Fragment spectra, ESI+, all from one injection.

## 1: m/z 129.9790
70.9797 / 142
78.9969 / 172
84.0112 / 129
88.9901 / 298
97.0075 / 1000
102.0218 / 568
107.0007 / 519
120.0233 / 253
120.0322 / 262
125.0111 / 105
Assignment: No annotation. Eluted at 76 s.

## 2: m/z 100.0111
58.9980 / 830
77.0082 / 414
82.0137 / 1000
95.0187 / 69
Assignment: No confident match or formula. Eluted at 78 s.

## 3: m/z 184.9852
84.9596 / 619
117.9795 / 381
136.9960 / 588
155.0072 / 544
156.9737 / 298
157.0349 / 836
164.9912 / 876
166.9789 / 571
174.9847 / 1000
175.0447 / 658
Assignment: Not annotated. Eluted at 80 s.

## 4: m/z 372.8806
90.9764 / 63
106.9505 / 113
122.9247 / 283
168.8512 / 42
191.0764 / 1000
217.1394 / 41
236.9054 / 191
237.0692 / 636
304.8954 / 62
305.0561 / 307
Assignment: Unknown. Eluted at 83 s.

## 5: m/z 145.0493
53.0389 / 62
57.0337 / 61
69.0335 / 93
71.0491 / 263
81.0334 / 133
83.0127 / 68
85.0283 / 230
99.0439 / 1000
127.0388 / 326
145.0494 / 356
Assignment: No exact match. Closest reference: Monomethyl glutaric acid, COC(=O)CCCC(=O)O ([M+H-H2O]+ 129.0546), shifted by +15.9949 (+O). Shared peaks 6, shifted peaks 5. Ion formula C6H9O4+. Suggests an extra oxygen (hydroxylated or oxidized form). The link is tentative. Eluted at 93 s.
Assigned peaks: 53.0389 C4H5+ loss of C2H4O4; 57.0337 C3H5O+ loss of C3H4O3; 69.0335 C4H5O+ loss of C2H4O3; 71.0491 C4H7O+ loss of C2H2O3; 81.0334 C5H5O+ loss of CH2O2 + H2O; 85.0283 C4H5O2+ loss of C2H4O2; 99.0439 C5H7O2+ loss of CH2O2; 127.0388 C6H7O3+ loss of H2O; 145.0494 precursor

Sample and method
Sample origin: Homo sapiens
Method: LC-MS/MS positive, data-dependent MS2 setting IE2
Material: vaginal fluid
Project: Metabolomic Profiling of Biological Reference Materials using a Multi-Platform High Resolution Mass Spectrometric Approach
